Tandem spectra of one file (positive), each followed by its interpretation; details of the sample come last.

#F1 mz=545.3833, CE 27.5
(545.3828 10000) = C33H53O6+ precursor,(67.0549 9492) = C5H7+,(81.0704 7930) = C6H9+,(81.0340 7700) = C5H5O+,(79.0548 7339) = C6H7+,(93.0702 7021) = C7H9+,(91.0546 6479) = C7H7+,(95.0858 5361) = C7H11+,(105.0702 4900) = C8H9+,(107.0858 4099) = C8H11+,(55.0551 3579) = C4H7+,(131.0855 3420) = C10H11+,(119.0855 3101) = C9H11+,(95.0495 2971) = C6H7O+
Call: Ion formula C33H53O6+; adduct and structure open. Estimated probability 0.94.

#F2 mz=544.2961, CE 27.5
(59.0499 10000) = C3H7O+,(129.1273 9639) = C8H17O+,(111.1170 7090) = C8H15+,(69.0705 6421) = C5H9+,(87.0445 4961) = C4H7O2+,(69.0341 4871) = C4H5O+,(85.0289 3511) = C4H5O2+,(97.0287 3169) = C5H5O2+,(105.0549 2871) = C4H9O3+,(215.1640 2090) = C12H23O3+,(115.0391 2040) = C5H7O3+,(73.0654 2000) = C4H9O+,(233.1743 1820) = C12H25O4+,(133.0495 1810) = C5H9O4+
Call: Likely formula C23H42O13 ([M+NH4]+, ion C23H46NO13+). Likely class: Fatty Acyls. Estimated probability 0.99.

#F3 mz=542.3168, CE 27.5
(213.1846 10000) = C13H25O2+,(109.1014 6602) = C8H13+,(195.1742 4919) = C13H23O+,(177.1634 3721) = C13H21+,(81.0704 3181) = C6H9+,(69.0341 2930) = C4H5O+,(121.1013 2920) = C9H13+,(71.0498 2791) = C4H7O+,(85.0289 2549) = C4H5O2+,(95.0859 2490) = C7H11+,(107.0858 2200) = C8H11+,(97.0287 2030) = C5H5O2+,(67.0549 2020) = C5H7+,(69.0705 1680) = C5H9+
Call: Likely formula C24H44O12 ([M+NH4]+, ion C24H48NO12+). Estimated probability 0.96.

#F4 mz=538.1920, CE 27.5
(244.0964 10000) = C14H14NO3+,(406.1490 1100) = C20H24NO8+ (loss of C5H8O4),(198.0912 450) = C13H12NO+,(69.0342 410) = C4H5O+
Call: Likely formula C25H31NO12 ([M+H]+, ion C25H32NO12+). Estimated probability 0.92.

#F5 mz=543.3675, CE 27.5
(543.3673 10000) = C33H51O6+ precursor,(93.0703 4399) = C7H9+,(91.0545 4370) = C7H7+,(67.0549 4299) = C5H7+,(79.0547 3879) = C6H7+,(55.0550 3350) = C4H7+,(105.0702 2930) = C8H9+,(81.0704 2820) = C6H9+,(107.0855 1490) = C8H11+,(525.3523 1350),(119.0857 1331) = C9H11+,(95.0858 1320) = C7H11+,(83.0862 1210) = C6H11+,(131.0851 1170) = C10H11+
Call: Ion formula C33H51O6+; adduct and structure open. Estimated probability 0.98.

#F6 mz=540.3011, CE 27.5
(219.1013 10000) = C13H15O3+,(189.0907 4099) = C12H13O2+,(211.1690 2671) = C13H23O2+,(174.0672 2240) = C11H10O2+•,(201.0908 1610) = C13H13O2+,(131.0855 1140) = C10H11+,(99.0807 1020) = C6H11O+,(129.0697 1000) = C10H9+,(159.0802 980) = C11H11O+,(157.0647 900) = C11H9O+,(69.0341 830) = C4H5O+,(85.0289 810) = C4H5O2+,(135.1167 790) = C10H15+,(141.0697 780) = C11H9+
Call: Likely formula C24H42O12 ([M+NH4]+, ion C24H46NO12+). Estimated probability 0.99.

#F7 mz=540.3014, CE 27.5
(211.1690 10000) = C13H23O2+,(95.0859 5469) = C7H11+,(193.1585 3201) = C13H21O+,(109.1014 3149) = C8H13+,(69.0341 1970) = C4H5O+,(175.1481 1840) = C13H19+,(85.0289 1750) = C4H5O2+,(81.0704 1650) = C6H9+,(67.0549 1510) = C5H7+,(135.1167 1479) = C10H15+,(137.0961 1450) = C9H13O+,(97.0288 1410) = C5H5O2+,(119.0855 1260) = C9H11+,(107.0857 1180) = C8H11+
Call: Likely formula C24H42O12 ([M+NH4]+, ion C24H46NO12+). Estimated probability 0.97.

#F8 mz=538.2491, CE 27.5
(209.1169 10000) = C12H17O3+,(137.0595 5391) = C8H9O2+,(69.0341 5132) = C4H5O+,(227.1277 4141) = C12H19O4+,(85.0288 3740) = C4H5O2+,(97.0287 3579) = C5H5O2+,(181.0856 2959) = C10H13O3+,(87.0445 2729) = C4H7O2+,(133.1009 2639) = C10H13+,(115.0390 2610) = C5H7O3+,(209.1524 2561),(227.1629 2500),(194.0934 2150) = C11H14O3+•,(191.1425 1870) = C13H19O+
Call: Likely formula C23H36O13 ([M+NH4]+, ion C23H40NO13+). Estimated probability 1.00.
Chance of each structure for C23H36O13 [M+NH4]+: COc1cc(CCCOC2OC(COC3OCC(O)(CO)C3O)C(O)C(O)C2O)cc(OC)c1OC (in silico) 17%; none of these 83%

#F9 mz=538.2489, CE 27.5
(209.1169 10000) = C12H17O3+,(69.0341 5068) = C4H5O+,(137.0595 5059) = C8H9O2+,(227.1275 3870) = C12H19O4+,(85.0288 3540) = C4H5O2+,(97.0286 3430) = C5H5O2+,(181.0854 3191) = C10H13O3+,(87.0444 2549) = C4H7O2+,(115.0391 2510) = C5H7O3+,(227.1629 2271),(133.1010 2230) = C10H13+,(209.1524 2230),(194.0933 2150) = C11H14O3+•,(133.0493 2010) = C5H9O4+
Call: Likely formula C23H36O13 ([M+NH4]+, ion C23H40NO13+). Estimated probability 1.00.
Chance of each structure for C23H36O13 [M+NH4]+: COc1cc(CCCOC2OC(COC3OCC(O)(CO)C3O)C(O)C(O)C2O)cc(OC)c1OC (in silico) 17%; none of these 83%

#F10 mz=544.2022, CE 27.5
(121.0284 10000) = C7H5O2+,(167.0699 3149) = C9H11O3+,(139.0387 1490) = C7H7O3+,(177.0542 1020) = C10H9O3+,(81.0339 950) = C5H5O+,(227.0909 930) = C11H15O5+,(283.0804 930) = C13H15O7+,(265.0700 840) = C13H13O6+,(95.0494 770) = C6H7O+,(97.0286 670) = C5H5O2+,(149.0594 570) = C9H9O2+,(69.0341 530) = C4H5O+,(85.0288 510) = C4H5O2+,(209.0804 480) = C11H13O4+
Call: Likely formula C24H30O13 ([M+NH4]+, ion C24H34NO13+). Estimated probability 0.98.

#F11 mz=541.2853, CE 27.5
(211.1690 10000) = C13H23O2+,(95.0495 6030) = C6H7O+,(99.0807 5869) = C6H11O+,(137.0960 3889) = C9H13O+,(109.1014 3811) = C8H13+,(193.1585 2881) = C13H21O+,(155.1065 2620) = C9H15O2+,(95.0858 2280) = C7H11+,(229.1796 2230) = C13H25O3+,(135.1166 2130) = C10H15+,(69.0342 1940) = C4H5O+,(85.0289 1639) = C4H5O2+,(107.0858 1620) = C8H11+,(97.0287 1281) = C5H5O2+
Call: Likely formula C24H44O13 ([M+H]+, ion C24H45O13+). Estimated probability 0.97.

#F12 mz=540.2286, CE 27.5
(181.0855 10000) = C10H13O3+,(85.0288 1920) = C4H5O2+,(121.0647 1290) = C8H9O+,(91.0545 770) = C7H7+,(97.0287 730) = C5H5O2+,(93.0702 720) = C7H9+,(166.0620 590),(149.0594 550) = C9H9O2+,(69.0341 540) = C4H5O+,(103.0545 490) = C8H7+,(127.0390 400) = C6H7O3+
Call: Likely formula C22H34O14 ([M+NH4]+, ion C22H38NO14+). Likely class: Organooxygen compounds. Estimated probability 0.96.

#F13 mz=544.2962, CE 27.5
(59.0499 10000) = C3H7O+,(129.1273 9761) = C8H17O+,(111.1170 5688) = C8H15+,(69.0705 5542) = C5H9+,(69.0342 4150) = C4H5O+,(87.0445 3899) = C4H7O2+,(85.0289 3220) = C4H5O2+,(105.0549 2781) = C4H9O3+,(97.0287 2549) = C5H5O2+,(115.0392 1720) = C5H7O3+,(57.0706 1639) = C4H9+,(73.0654 1530) = C4H9O+,(233.1745 1460) = C12H25O4+,(57.0343 1250) = C3H5O+
Call: Likely formula C23H42O13 ([M+NH4]+, ion C23H46NO13+). Likely class: Fatty Acyls. Estimated probability 0.99.

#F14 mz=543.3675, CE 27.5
(543.3673 10000) = C33H51O6+ precursor,(93.0703 4399) = C7H9+,(91.0545 4370) = C7H7+,(67.0549 4299) = C5H7+,(79.0547 3879) = C6H7+,(55.0550 3350) = C4H7+,(105.0702 2930) = C8H9+,(81.0704 2820) = C6H9+,(107.0855 1490) = C8H11+,(525.3523 1350),(119.0857 1331) = C9H11+,(95.0858 1320) = C7H11+,(83.0862 1210) = C6H11+,(131.0851 1170) = C10H11+
Call: Ion formula C33H51O6+; adduct and structure open. Estimated probability 0.98.

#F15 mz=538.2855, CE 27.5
(227.1637 10000) = C13H23O3+,(209.1533 7520) = C13H21O2+,(109.0650 5859) = C7H9O+,(133.1010 5850) = C10H13+,(147.1166 4031) = C11H15+,(191.1427 3989) = C13H19O+,(173.1321 3391) = C13H17+,(97.0650 3120) = C6H9O+,(121.1011 2469) = C9H13+,(107.0857 2250) = C8H11+,(153.0909 2230) = C9H13O2+,(69.0342 2180) = C4H5O+,(85.0288 1820) = C4H5O2+,(105.0701 1750) = C8H9+
Call: Likely formula C24H40O12 ([M+NH4]+, ion C24H44NO12+). Estimated probability 1.00.

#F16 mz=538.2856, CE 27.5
(227.1639 10000) = C13H23O3+,(209.1535 7339) = C13H21O2+,(133.1011 6152) = C10H13+,(137.0597 5698) = C8H9O2+,(191.1427 5381) = C13H19O+,(95.0496 4939) = C6H7O+,(69.0342 4160) = C4H5O+,(107.0859 4131) = C8H11+,(147.1168 3821) = C11H15+,(105.0702 3711) = C8H9+,(173.1323 3669) = C13H17+,(153.0909 3550) = C9H13O2+,(121.1013 3120) = C9H13+,(85.0290 2959) = C4H5O2+
Call: Likely formula C24H40O12 ([M+NH4]+, ion C24H44NO12+). Estimated probability 0.98.

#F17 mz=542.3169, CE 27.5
(213.1846 10000) = C13H25O2+,(177.1634 6182) = C13H21+,(69.0705 3369) = C5H9+,(121.1012 3110) = C9H13+,(95.0858 2991) = C7H11+,(69.0341 2271) = C4H5O+,(97.0287 2190) = C5H5O2+,(85.0289 2180) = C4H5O2+,(107.0857 1980) = C8H11+,(135.1167 1960) = C10H15+,(195.1741 1940) = C13H23O+,(85.0652 1880) = C5H9O+,(99.0807 1851) = C6H11O+,(81.0703 1810) = C6H9+
Call: Likely formula C24H44O12 ([M+NH4]+, ion C24H48NO12+). Estimated probability 0.98.

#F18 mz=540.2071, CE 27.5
(107.0494 10000) = C7H7O+,(69.0341 950) = C4H5O+,(85.0289 640) = C4H5O2+,(97.0287 620) = C5H5O2+,(115.0390 480) = C5H7O3+,(87.0445 450) = C4H7O2+
Call: Likely formula C25H30O12 ([M+NH4]+, ion C25H34NO12+). Likely class: Benzene and substituted derivatives. Estimated probability 0.98.
Chance of each structure for C25H30O12 [M+NH4]+: O=C(OCc1ccccc1OC1OC(COC2OCC(O)(CO)C2O)C(O)C(O)C1O)c1ccccc1 (in silico) 12%; none of these 88%

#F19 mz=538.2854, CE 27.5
(191.1427 10000) = C13H19O+,(173.1321 7559) = C13H17+,(119.0856 4761) = C9H11+,(131.0854 4700) = C10H11+,(69.0341 3679) = C4H5O+,(133.1010 3420) = C10H13+,(175.1478 3340),(107.0858 2849) = C8H11+,(105.0701 2820) = C8H9+,(158.1088 2649) = C12H14+•,(145.1009 2430),(121.1012 2209) = C9H13+,(143.0853 2020) = C11H11+,(91.0546 2010) = C7H7+
Call: [M+NH4]+ of C24H40O12; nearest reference CC1CC(=O)CC(C)(C)C1(O)C=CC(C)OC1OC(COC2OCC(O)C(O)C2O)C(O)C(O)C1O, or a close isomer. (Lipids and lipid-like molecules / Fatty Acyls).

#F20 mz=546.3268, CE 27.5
(81.0703 10000) = C6H9+,(95.0859 9858) = C7H11+,(67.0549 8960) = C5H7+,(93.0702 7212) = C7H9+,(79.0547 5952) = C6H7+,(261.2207 5269) = C18H29O+,(109.1014 4680) = C8H13+,(107.0857 4529) = C8H11+,(121.1011 3259) = C9H13+,(91.0545 2830) = C7H7+,(131.0852 2690) = C10H11+,(105.0699 2510) = C8H9+,(135.1168 2480) = C10H15+,(353.2677 2209) = C21H37O4+ (loss of C6H11NO6)
Call: Likely formula C27H44O10 ([M+NH4]+, ion C27H48NO10+). Likely class: Fatty Acyls. Estimated probability 0.99.
Chance of each structure for C27H44O10 [M+NH4]+: CCC=CCC=CCC=CCCCCCCCC(=O)OCC(O)COC1OC(C(=O)O)C(O)C(O)C1O (in silico) 13%; none of these 87%

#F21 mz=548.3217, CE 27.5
(371.2207 10000) = C23H31O4+ (loss of C7H15NO4),(87.0444 6401) = C4H7O2+,(335.1996 3899),(85.0288 3159) = C4H5O2+,(201.1633 2881) = C15H21+,(105.0700 1980) = C8H9+,(159.1166 1890) = C12H15+,(175.1477 1890) = C13H19+,(353.2101 1890),(145.1010 1780) = C11H13+,(119.0855 1610) = C9H11+,(67.0549 1600) = C5H7+,(81.0703 1600) = C6H9+,(105.0336 1591) = C7H5O+
Call: Likely formula C30H42O8 ([M+NH4]+, ion C30H46NO8+). Estimated probability 0.99.

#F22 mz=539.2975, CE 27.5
(539.2971 10000) = C30H44NaO7+ precursor,(395.2187 480) = C23H32NaO4+ (loss of C7H12O3),(167.0680 200) = C7H12NaO3+,(92.0875 90),(59.0613 80),(92.0924 80),(93.0705 80) = C7H9+,(121.1014 70) = C9H13+,(411.7648 60),(65.0294 50),(102.0840 50),(150.0581 50)
Call: Ion formula C30H44NaO7+; adduct and structure open. Estimated probability 0.98.
Chance of each structure for C30H44O7 [M+Na]+: Adynerin, COC1CC(OC2CCC3(C)C(CCC45OC46CCC(C4=CC(=O)OC4)C6(C)CCC35)C2)OC(C)C1O 42%; COC1CC(C(O)OC2CCC3(C)C(CCC45OC46CCC(C4=CC(=O)OC4)C6(C)CCC35)C2)OC1C 21%; none of these 37%

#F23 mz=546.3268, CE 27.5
(349.2368 10000) = C21H33O4+ (loss of C6H15NO6),(219.1741 7852) = C15H23O+,(91.0547 3411) = C7H7+,(57.0343 3069) = C3H5O+,(93.0702 2800) = C7H9+,(119.0856 2271) = C9H11+,(81.0703 2240) = C6H9+,(79.0548 2209) = C6H7+,(105.0700 2170) = C8H9+,(67.0550 2040) = C5H7+,(131.0854 1880) = C10H11+,(107.0856 1689) = C8H11+,(95.0859 1630) = C7H11+,(117.0702 1370) = C9H9+
Call: Likely formula C27H44O10 ([M+NH4]+, ion C27H48NO10+). Likely class: Fatty Acyls. Estimated probability 0.96.

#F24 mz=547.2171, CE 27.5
(167.0700 10000) = C9H11O3+,(217.0855 4861) = C13H13O3+,(75.0446 4709) = C3H7O2+,(231.1010 2440) = C14H15O3+,(57.0343 1780) = C3H5O+,(385.1638 1760) = C22H25O6+ (loss of C6H10O5),(107.0493 1591) = C7H7O+,(156.0566 1560) = C11H8O+•,(123.0440 1290) = C7H7O2+,(383.1478 1010),(187.0751 850) = C12H11O2+,(85.0290 750) = C4H5O2+,(247.0964 750) = C14H15O4+,(79.0547 740) = C6H7+
Call: Ion formula C28H35O11+; adduct and structure open. Estimated probability 0.93.

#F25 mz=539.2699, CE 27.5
(209.1534 10000) = C13H21O2+,(167.1428 3501) = C11H19O+,(55.0551 3320) = C4H7+,(151.1116 3049) = C10H15O+,(83.0861 2629) = C6H11+,(121.1012 2581) = C9H13+,(69.0342 2510) = C4H5O+,(83.0497 2140) = C5H7O+,(107.0857 1930) = C8H11+,(85.0290 1820) = C4H5O2+,(97.0287 1720) = C5H5O2+,(109.1015 1591) = C8H13+,(133.1012 1470) = C10H13+,(95.0494 1310) = C6H7O+
Call: Ion formula C24H43O13+; adduct and structure open. Estimated probability 0.99.

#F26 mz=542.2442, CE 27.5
(137.0959 10000) = C9H13O+,(109.1014 5649) = C8H13+,(165.0907 5562) = C10H13O2+,(81.0340 2180) = C5H5O+,(109.0285 1990) = C6H5O2+,(67.0549 1650) = C5H7+,(127.0389 1580) = C6H7O3+,(327.1432 1520),(471.1855 1460) = C22H31O11+ (loss of H9NO3),(69.0341 1240) = C4H5O+,(453.1743 1200) = C22H29O10+ (loss of H11NO4),(81.0703 1150) = C6H9+,(309.1329 1070),(489.1956 900) = C22H33O12+ (loss of 2 H2O + NH3)
Call: Likely formula C22H36O14 ([M+NH4]+, ion C22H40NO14+). Estimated probability 0.97.

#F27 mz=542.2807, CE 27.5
(127.1116 10000) = C8H15O+,(231.1586 3320) = C12H23O4+,(145.1221 2440) = C8H17O2+,(69.0341 2140) = C4H5O+,(71.0497 1400) = C4H7O+,(87.0445 1260) = C4H7O2+,(85.0289 1250) = C4H5O2+,(97.0287 1170) = C5H5O2+,(115.0391 1030) = C5H7O3+,(109.1014 950) = C8H13+,(133.0494 730) = C5H9O4+,(57.0343 650) = C3H5O+,(73.0654 640) = C4H9O+,(177.0544 490) = C10H9O3+
Call: Likely formula C23H40O13 ([M+NH4]+, ion C23H44NO13+). Estimated probability 0.99.

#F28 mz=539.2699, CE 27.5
(209.1533 10000) = C13H21O2+,(121.1012 5322) = C9H13+,(55.0550 3621) = C4H7+,(167.1428 3530) = C11H19O+,(151.1116 3210) = C10H15O+,(83.0860 2639) = C6H11+,(95.0495 2280) = C6H7O+,(107.0857 2220) = C8H11+,(83.0496 2111) = C5H7O+,(109.1013 1830) = C8H13+,(139.1115 1720) = C9H15O+,(69.0341 1639) = C4H5O+,(95.0858 1610) = C7H11+,(85.0289 1530) = C4H5O2+
Call: Ion formula C24H43O13+; adduct and structure open. Estimated probability 0.99.

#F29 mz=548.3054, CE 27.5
(145.1010 10000) = C11H13+,(135.1167 4871) = C10H15+,(159.1166 4680) = C12H15+,(105.0701 4609) = C8H9+,(201.1636 3630) = C15H21+,(131.0853 3491) = C10H11+,(219.1740 3491) = C15H23O+,(91.0546 2639) = C7H7+,(93.0702 2460) = C7H9+,(107.0857 2260) = C8H11+,(81.0703 2200) = C6H9+,(69.0341 2180) = C4H5O+,(95.0858 2080) = C7H11+,(109.1014 2080) = C8H13+
Call: Likely formula C26H42O11 ([M+NH4]+, ion C26H46NO11+). Estimated probability 0.97.

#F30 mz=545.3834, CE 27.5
(67.0549 10000) = C5H7+,(81.0704 8901) = C6H9+,(81.0340 7900) = C5H5O+,(93.0702 7139) = C7H9+,(545.3827 6992) = C33H53O6+ precursor,(79.0547 6909) = C6H7+,(95.0859 5898) = C7H11+,(91.0547 5269) = C7H7+,(527.3718 4761) = C33H51O5+ (loss of H2O),(55.0551 4570) = C4H7+,(107.0858 4451) = C8H11+,(105.0699 4250) = C8H9+,(95.0494 3921) = C6H7O+,(119.0857 3611) = C9H11+
Call: Ion formula C33H53O6+; adduct and structure open. Estimated probability 0.94.

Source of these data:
Species named by the depositors: Crataegus pinnatifida
Mass spectrometer: Q Exactive
Dataset: Reference metabolome of Crataegus pinnatifida, several tissues, redundant spectra removed
